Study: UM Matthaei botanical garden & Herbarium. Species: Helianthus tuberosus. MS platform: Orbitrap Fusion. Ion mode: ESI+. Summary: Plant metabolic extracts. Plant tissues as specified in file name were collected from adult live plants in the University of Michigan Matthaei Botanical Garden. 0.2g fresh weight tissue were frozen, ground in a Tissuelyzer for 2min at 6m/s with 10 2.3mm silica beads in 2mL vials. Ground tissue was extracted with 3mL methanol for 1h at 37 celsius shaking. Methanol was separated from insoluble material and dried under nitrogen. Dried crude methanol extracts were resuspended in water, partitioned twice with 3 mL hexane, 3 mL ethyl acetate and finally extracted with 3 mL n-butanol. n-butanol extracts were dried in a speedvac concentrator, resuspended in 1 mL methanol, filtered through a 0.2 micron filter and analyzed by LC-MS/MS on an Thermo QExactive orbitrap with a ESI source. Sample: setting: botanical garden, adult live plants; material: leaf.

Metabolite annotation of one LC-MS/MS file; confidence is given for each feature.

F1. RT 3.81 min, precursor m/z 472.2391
large: 69.071 [C5H9+]; 73.029 [C3H5O2+]; 83.086 [C6H11+]; 85.065 [C5H9O+]; 109.101 [C8H13+]; 111.117 [C8H15+]; 115.039 [C5H7O3+]; 133.050 [C5H9O4+]; 179.055 [C6H11O6+]; 426.152 | medium: 57.034 [C3H5O+]; 67.055 [C5H7+]; 85.029 [C4H5O2+]; 97.029 [C5H5O2+]; 127.039 [C6H7O3+]; 145.049 [C6H9O4+]; 163.060 [C6H11O5+] | small: 55.055; 57.071; 59.050; 61.029; 69.034 [C4H5O+]; 81.070; 83.050; 87.044; 103.039; 127.112 [C8H15O+]; 143.107; 150.076; 223.060; 241.070; 259.080; 295.103; 425.149
Ion C19H38NO12+, likely [M+NH4]+ of C19H34O12; structure open. Class: Fatty Acyls.

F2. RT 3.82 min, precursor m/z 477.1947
large: 333.079 [C11H18NaO10+]; 445.168 [C18H30NaO11+ (CH4O lost)]; 477.194 [C19H34NaO12+ (precursor)] | medium: 171.026 [C5H8NaO5+]; 241.104 [C10H18NaO5+]; 311.152; 317.085 [C11H18NaO9+]; 405.140; 459.182 [C19H32NaO11+ (H2O lost)] | small: 141.053; 185.042; 229.066; 265.912; 289.090; 327.071; 329.161 [C16H25O7+]; 335.094; 389.141; 409.183; 419.154; 431.195; 441.101; 449.205
Ion C19H34NaO12+, likely [M+Na]+ of C19H34O12; structure open. This ion alone may not settle the call.

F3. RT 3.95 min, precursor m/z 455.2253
large: 455.225 [C21H36NaO9+ (precursor)] | medium: 203.052 [C6H12NaO6+]; 275.162 [C15H24NaO3+] | small: 151.138; 153.127; 171.193; 193.083 [C9H14NaO3+]; 201.038 [C6H10NaO6+]; 206.090; 223.980; 249.986; 277.176 [C15H26NaO3+]; 335.095; 383.166 [C17H28NaO8+ (C4H8O lost)]; 437.212
Ion C21H36NaO9+, likely [M+Na]+ of C21H36O9; structure open.

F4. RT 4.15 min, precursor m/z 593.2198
large: 593.220 [C27H38NaO13+ (precursor)] | medium: 234.086 [C11H15NaO4+•]; 351.105 [C15H20NaO8+]; 365.120 [C16H22NaO8+]; 431.167 [C21H28NaO8+] | small: 175.037 [C8H8NaO3+]; 185.042 [C6H10NaO5+]; 203.052 [C6H12NaO6+]; 219.063 [C10H12NaO4+]; 235.094 [C11H16NaO4+]; 363.104 [C16H20NaO8+]; 381.116 [C16H22NaO9+]; 383.138; 563.208 [C26H36NaO12+ (CH2O lost)]
Ion C27H38NaO13+, likely [M+Na]+ of C27H38O13; structure open. Class: Lignan glycosides.
Ranked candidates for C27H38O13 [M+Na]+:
  43% COc1cc(C(O)C(CO)Oc2c(OC)cc(CCCO)cc2OC)ccc1OC1OC(CO)C(O)C(O)C1O
  57% not listed

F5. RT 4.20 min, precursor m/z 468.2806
large: 71.050 [C4H7O+]; 81.070 [C6H9+]; 93.070 [C7H9+]; 95.086 [C7H11+]; 105.070 [C8H9+]; 107.086 [C8H11+]; 109.101 [C8H13+]; 119.086 [C9H11+]; 121.102 [C9H13+]; 125.096 [C8H13O+]; 131.085 [C10H11+]; 133.101 [C10H13+]; 137.096 [C9H13O+]; 145.101 [C11H13+]; 149.132 [C11H17+]; 151.112 [C10H15O+]; 155.106 [C9H15O2+]; 173.133 [C13H17+]; 201.164 [C15H21+]; 219.175 [C15H23O+] | medium: 69.070 [C5H9+]; 85.065 [C5H9O+]; 91.055 [C7H7+]; 95.050 [C6H7O+]; 99.044 [C5H7O2+]; 99.081 [C6H11O+]; 111.080 [C7H11O+]; 123.081 [C8H11O+]; 123.117 [C9H15+]; 127.112 [C8H15O+]; 147.117 [C11H15+]; 149.096 [C10H13O+]; 191.143 [C13H19O+]; 213.210; 232.080; 237.184 [C15H25O2+]
Ion C21H42NO10+, likely [M+NH4]+ of C21H38O10; structure open.

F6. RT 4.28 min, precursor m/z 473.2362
large: 201.037 [C6H10NaO6+]; 455.225 [C21H36NaO9+ (H2O lost)]; 473.236 [C21H38NaO10+ (precursor)] | medium: 327.141 [C14H24NaO7+]; 345.152 [C14H26NaO8+]; 357.152 [C15H26NaO8+]; 427.163; 441.208 [C20H34NaO9+ (CH4O lost)] | small: 83.011; 113.021 [C3H6NaO3+]; 185.042 [C6H10NaO5+]; 202.045; 203.053 [C6H12NaO6+]; 276.169; 277.177 [C15H26NaO3+]; 293.173; 301.127; 319.138
Ion C21H38NaO10+, likely [M+Na]+ of C21H38O10; structure open.

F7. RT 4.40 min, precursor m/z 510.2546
large: 85.029 [C4H5O2+]; 99.081 [C6H11O+]; 107.086 [C8H11+]; 127.039 [C6H7O3+]; 133.101 [C10H13+]; 135.080 [C9H11O+]; 137.096 [C9H13O+]; 153.091 [C9H13O2+]; 175.148 [C13H19+]; 191.143 [C13H19O+]; 193.159 [C13H21O+]; 211.169 [C13H23O2+] | medium: 69.034 [C4H5O+]; 83.050 [C5H7O+]; 85.065 [C5H9O+]; 93.070 [C7H9+]; 97.029 [C5H5O2+]; 99.045 [C5H7O2+]; 105.019 [C3H5O4+]; 105.070 [C8H9+]; 109.029 [C6H5O2+]; 109.101 [C8H13+]; 119.086 [C9H11+]; 125.096 [C8H13O+]; 135.117 [C10H15+]; 145.049 [C6H9O4+]; 149.096 [C10H13O+]; 149.133 [C11H17+]; 159.028 [C6H7O5+]; 167.143 [C11H19O+]; 169.122 [C10H17O2+]; 173.132 [C13H17+]; 209.154 [C13H21O2+]; 231.051 [C9H11O7+] | small: 55.055 [C4H7+]; 151.111 [C10H15O+]
Ion C22H40NO12+, likely [M+NH4]+ of C22H36O12; structure open.

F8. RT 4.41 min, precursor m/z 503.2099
large: 333.079 [C11H18NaO10+]; 503.210 [C21H36NaO12+ (precursor)] | medium: 141.052 [C5H10NaO3+]; 155.031 [C5H8NaO4+]; 169.047 [C6H10NaO4+]; 171.026 [C5H8NaO5+]; 229.068 [C8H14NaO6+]; 289.089 [C10H18NaO8+]; 301.089 [C11H18NaO8+]; 317.084 [C11H18NaO9+]; 318.093; 335.094 [C11H20NaO10+]; 415.157 [C17H28NaO10+ (C4H8O2 lost)]; 433.168 [C17H30NaO11+ (C4H6O lost)]; 445.168 [C18H30NaO11+ (C3H6O lost)]; 485.199 [C21H34NaO11+ (H2O lost)] | small: 113.021 [C3H6NaO3+]; 154.023; 157.047 [C5H10NaO4+]; 172.034; 185.042 [C6H10NaO5+]; 187.057 [C6H12NaO5+]; 215.052 [C7H12NaO6+]; 227.052 [C8H12NaO6+]; 228.061; 257.062 [C9H14NaO7+]; 259.078 [C9H16NaO7+]; 267.120 [C12H20NaO5+]; 273.094 [C10H18NaO7+]; 337.161 [C16H26NaO6+]; 353.157 [C16H26NaO7+]; 371.168 [C16H28NaO8+]; 403.156; 443.189 [C19H32NaO10+ (C2H4O2 lost)]; 471.184 [C20H32NaO11+ (CH4O lost)]; 473.200 [C20H34NaO11+ (CH2O lost)]
Ion C21H36NaO12+, likely [M+Na]+ of C21H36O12; structure open.

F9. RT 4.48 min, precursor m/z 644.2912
large: 177.091 [C11H13O2+]; 181.086 [C10H13O3+]; 193.086 [C11H13O3+]; 221.117 [C13H17O3+]; 343.154 [C20H23O5+]; 361.164 [C20H25O6+]; 435.201 [C23H31O8+] | medium: 155.070 [C8H11O3+]; 167.070 [C9H11O3+]; 189.091 [C12H13O2+]; 207.102 [C12H15O3+]; 267.124 [C14H19O5+]; 315.122 [C18H19O5+]; 317.138 [C18H21O5+]; 329.138 [C19H21O5+]; 359.148 [C20H23O6+]; 360.156 [C20H24O6+•] | small: 92.926; 103.082; 175.075; 195.102 [C11H15O3+]; 203.107; 285.112 [C17H17O4+]; 311.126; 312.918; 367.788; 373.164 [C21H25O6+]; 375.185; 403.178
Ion C30H46NO14+, likely [M+NH4]+ of C30H42O14; structure open.
Ranked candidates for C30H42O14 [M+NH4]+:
  34% COc1cc(C2Oc3c(OC)cc(CCCO)cc3C2COC2OC(CO)C(O)C(O)C2O)cc(OC)c1OC(CO)CO
  66% not listed

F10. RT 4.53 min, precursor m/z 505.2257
large: 473.199 [C20H34NaO11+ (CH4O lost)]; 487.214 [C21H36NaO11+ (H2O lost)]; 505.226 [C21H38NaO12+ (precursor)] | medium: 211.169 [C13H23O2+]; 333.079 [C11H18NaO10+]; 433.169; 447.185 | small: 135.117; 193.158; 317.085; 429.174; 488.223
Ion C21H38NaO12+, likely [M+Na]+ of C21H38O12; structure open. This ion alone may not settle the call.

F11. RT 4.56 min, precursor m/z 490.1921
large: 73.029 [C3H5O2+]; 85.029 [C4H5O2+]; 97.029 [C5H5O2+]; 115.039 [C5H7O3+]; 127.039 [C6H7O3+]; 133.050 [C5H9O4+]; 145.049 [C6H9O4+]; 179.070 [C10H11O3+] | medium: 57.034 [C3H5O+]; 61.029 [C2H5O2+]; 69.034 [C4H5O+]; 91.039 [C3H7O3+]; 121.065 [C8H9O+]; 133.064 [C9H9O+]; 150.076 [C5H12NO4+]; 163.060 [C6H11O5+]; 205.086 [C12H13O3+]; 221.081 [C12H13O4+]; 223.060 [C11H11O5+]; 241.070 [C11H13O6+]; 259.081 [C11H15O7+] | small: 55.019; 87.044 [C4H7O2+]; 99.044 [C5H7O2+]; 103.039; 105.070 [C8H9+]; 109.028 [C6H5O2+]; 131.086; 147.080; 151.075 [C9H11O2+]; 157.065; 175.075 [C11H11O2+]; 193.050; 233.080; 287.091; 295.101
Ion C21H32NO12+, likely [M+NH4]+ of C21H28O12; structure open. Class: Organooxygen compounds.

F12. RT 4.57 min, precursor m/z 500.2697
large: 73.029 [C3H5O2+]; 81.070 [C6H9+]; 85.029 [C4H5O2+]; 95.086 [C7H11+]; 97.029 [C5H5O2+]; 113.096 [C7H13O+]; 115.039 [C5H7O3+]; 127.039 [C6H7O3+]; 133.049 [C5H9O4+]; 137.132 [C10H17+]; 145.050 [C6H9O4+] | medium: 57.034 [C3H5O+]; 61.029 [C2H5O2+]; 67.055 [C5H7+]; 69.034 [C4H5O+]; 69.071 [C5H9+]; 150.076 [C5H12NO4+]; 155.143 [C10H19O+]; 163.060 [C6H11O5+]; 223.060 [C11H11O5+]; 241.070 [C11H13O6+]; 259.080 | small: 55.055; 59.050; 83.086; 87.044 [C4H7O2+]; 93.070 [C7H9+]; 95.050; 97.065; 99.044; 99.081 [C6H11O+]; 103.039; 107.086; 109.029 [C6H5O2+]; 293.101; 500.268 [C21H42NO12+ (precursor)]
Ion C21H42NO12+, likely [M+NH4]+ of C21H38O12; structure open.
